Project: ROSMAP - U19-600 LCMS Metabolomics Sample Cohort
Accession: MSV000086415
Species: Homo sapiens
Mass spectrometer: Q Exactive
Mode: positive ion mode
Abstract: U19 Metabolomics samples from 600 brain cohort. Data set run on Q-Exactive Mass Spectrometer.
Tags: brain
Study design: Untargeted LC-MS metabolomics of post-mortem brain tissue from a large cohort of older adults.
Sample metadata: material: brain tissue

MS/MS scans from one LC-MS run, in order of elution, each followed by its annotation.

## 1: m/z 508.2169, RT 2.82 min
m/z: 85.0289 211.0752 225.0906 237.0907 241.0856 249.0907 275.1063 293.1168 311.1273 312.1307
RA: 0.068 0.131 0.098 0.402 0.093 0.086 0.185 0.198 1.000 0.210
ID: Likely formula C25H30O10 ([M+NH4]+, ion C25H34NO10+). Likely class: Diarylheptanoids.
Assigned peaks: 311.1273 C19H19O4+ | 275.1063 C19H15O2+ | 249.0907 C17H13O2+ | 241.0856 C15H13O3+ | 237.0907 C16H13O2+ | 225.0906 C15H13O2+ | 211.0752 C14H11O2+ | 85.0289 C4H5O2+

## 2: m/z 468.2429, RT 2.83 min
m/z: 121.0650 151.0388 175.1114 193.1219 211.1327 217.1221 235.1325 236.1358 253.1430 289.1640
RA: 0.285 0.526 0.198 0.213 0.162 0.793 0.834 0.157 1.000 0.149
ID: Likely formula C20H34O11 ([M+NH4]+, ion C20H38NO11+).
Assigned peaks: 289.1640 C14H25O6+ | 253.1430 C14H21O4+ | 235.1325 C14H19O3+ | 217.1221 C14H17O2+ | 211.1327 C12H19O3+ | 193.1219 C12H17O2+ | 175.1114 C12H15O+ | 151.0388 C8H7O3+ | 121.0650 C8H9O+

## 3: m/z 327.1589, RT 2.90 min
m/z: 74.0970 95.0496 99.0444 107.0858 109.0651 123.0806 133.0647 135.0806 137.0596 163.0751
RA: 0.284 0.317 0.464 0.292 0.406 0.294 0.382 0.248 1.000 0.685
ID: Composition C20H23O4+; not identified further.
Candidates for C20H26O6 [M+H-2H2O]+, with the chance of each: Secoisolariciresinol, COc1cc(CC(CO)C(CO)Cc2ccc(O)c(OC)c2)ccc1O 30% | not listed 70%
Assigned peaks: 163.0751 C10H11O2+ | 137.0596 C8H9O2+ | 135.0806 C9H11O+ | 133.0647 C9H9O+ | 123.0806 C8H11O+ | 109.0651 C7H9O+ | 107.0858 C8H11+ | 99.0444 C5H7O2+ | 95.0496 C6H7O+

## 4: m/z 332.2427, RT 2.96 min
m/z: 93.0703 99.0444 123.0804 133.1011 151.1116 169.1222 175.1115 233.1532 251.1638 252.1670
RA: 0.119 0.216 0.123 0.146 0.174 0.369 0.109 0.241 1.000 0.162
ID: Likely formula C17H30O5 ([M+NH4]+, ion C17H34NO5+).
Assigned peaks: 251.1638 C15H23O3+ (loss of C2H11NO2) | 233.1532 C15H21O2+ (loss of C2H13NO3) | 175.1115 C12H15O+ | 169.1222 C10H17O2+ | 151.1116 C10H15O+ | 133.1011 C10H13+ | 123.0804 C8H11O+ | 99.0444 C5H7O2+ | 93.0703 C7H9+

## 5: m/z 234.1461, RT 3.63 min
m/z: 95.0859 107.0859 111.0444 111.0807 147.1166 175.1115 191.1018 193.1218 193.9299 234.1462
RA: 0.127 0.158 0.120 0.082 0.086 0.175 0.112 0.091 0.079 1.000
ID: Composition C12H21NNaO2+; not identified further. This ion alone may not settle the call.
Assigned peaks: 234.1462 C12H21NNaO2+ (precursor) | 193.1218 C12H17O2+ (loss of H4NNa) | 175.1115 C12H15O+ (loss of H6NNaO) | 147.1166 C11H15+ (loss of CH6NNaO2) | 111.0807 C7H11O+ | 111.0444 C6H7O2+ | 107.0859 C8H11+ | 95.0859 C7H11+

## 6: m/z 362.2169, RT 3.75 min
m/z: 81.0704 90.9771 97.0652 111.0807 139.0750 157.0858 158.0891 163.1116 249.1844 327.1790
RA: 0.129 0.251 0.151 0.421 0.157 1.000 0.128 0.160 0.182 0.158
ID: Likely formula C17H28O7 ([M+NH4]+, ion C17H32NO7+).
Candidates for C17H28O7 [M+NH4]+, with the chance of each: Monic acid A, CC(=CC(=O)O)CC1OCC(CC2OC2C(C)C(C)O)C(O)C1O 28% | not listed 72%
Assigned peaks: 249.1844 C16H25O2+ | 163.1116 C11H15O+ | 157.0858 C8H13O3+ | 139.0750 C8H11O2+ | 111.0807 C7H11O+ | 97.0652 C6H9O+ | 81.0704 C6H9+

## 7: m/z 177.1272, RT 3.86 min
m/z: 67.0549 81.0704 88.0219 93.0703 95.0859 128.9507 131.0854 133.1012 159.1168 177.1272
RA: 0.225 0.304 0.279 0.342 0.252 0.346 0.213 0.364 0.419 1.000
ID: Composition C12H17O+; not identified further.
Assigned peaks: 177.1272 C12H17O+ (precursor) | 159.1168 C12H15+ (loss of H2O) | 133.1012 C10H13+ (loss of C2H4O) | 131.0854 C10H11+ (loss of C2H6O) | 95.0859 C7H11+ (loss of C5H6O) | 93.0703 C7H9+ (loss of C5H8O) | 81.0704 C6H9+ (loss of C6H8O) | 67.0549 C5H7+

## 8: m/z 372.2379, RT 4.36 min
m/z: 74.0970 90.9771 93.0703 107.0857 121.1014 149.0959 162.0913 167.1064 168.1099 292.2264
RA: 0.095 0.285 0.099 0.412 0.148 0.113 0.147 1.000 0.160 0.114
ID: Likely formula C19H30O6 ([M+NH4]+, ion C19H34NO6+).
Assigned peaks: 292.2264 C18H30NO2+ (loss of CH4O4) | 167.1064 C10H15O2+ | 162.0913 C10H12NO+ | 149.0959 C10H13O+ | 121.1014 C9H13+ | 107.0857 C8H11+ | 93.0703 C7H9+

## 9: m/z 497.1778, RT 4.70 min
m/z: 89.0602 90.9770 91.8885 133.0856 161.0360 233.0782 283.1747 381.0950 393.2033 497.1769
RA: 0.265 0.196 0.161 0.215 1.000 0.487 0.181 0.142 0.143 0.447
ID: Likely formula C25H30O9 ([M+Na]+, ion C25H30NaO9+). This ion alone may not settle the call.
Assigned peaks: 497.1769 C25H30NaO9+ (precursor) | 381.0950 C19H18NaO7+ | 233.0782 C11H14NaO4+ | 133.0856 C6H13O3+ | 89.0602 C4H9O2+

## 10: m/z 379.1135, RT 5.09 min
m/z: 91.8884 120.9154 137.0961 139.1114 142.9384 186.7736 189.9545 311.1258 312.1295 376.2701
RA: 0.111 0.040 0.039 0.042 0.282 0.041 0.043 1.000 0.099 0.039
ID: Unassigned.

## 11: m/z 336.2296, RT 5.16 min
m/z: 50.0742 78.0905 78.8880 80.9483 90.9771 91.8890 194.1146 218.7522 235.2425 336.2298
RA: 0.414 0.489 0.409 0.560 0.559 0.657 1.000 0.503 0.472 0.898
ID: Unknown.

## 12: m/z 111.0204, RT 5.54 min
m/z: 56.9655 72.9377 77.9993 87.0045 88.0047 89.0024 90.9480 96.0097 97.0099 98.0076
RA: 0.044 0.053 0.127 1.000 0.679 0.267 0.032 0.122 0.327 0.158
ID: Unknown.

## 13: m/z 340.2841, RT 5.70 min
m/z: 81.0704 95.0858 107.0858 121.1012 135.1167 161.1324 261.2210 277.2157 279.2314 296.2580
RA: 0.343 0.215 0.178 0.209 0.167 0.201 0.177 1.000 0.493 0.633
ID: Composition C20H38NO3+; not identified further.
Assigned peaks: 296.2580 C18H34NO2+ (loss of C2H4O) | 279.2314 C18H31O2+ (loss of C2H7NO) | 277.2157 C18H29O2+ (loss of C2H9NO) | 261.2210 C18H29O+ (loss of C2H9NO2) | 161.1324 C12H17+ | 135.1167 C10H15+ | 121.1012 C9H13+ | 107.0858 C8H11+ | 95.0858 C7H11+ | 81.0704 C6H9+
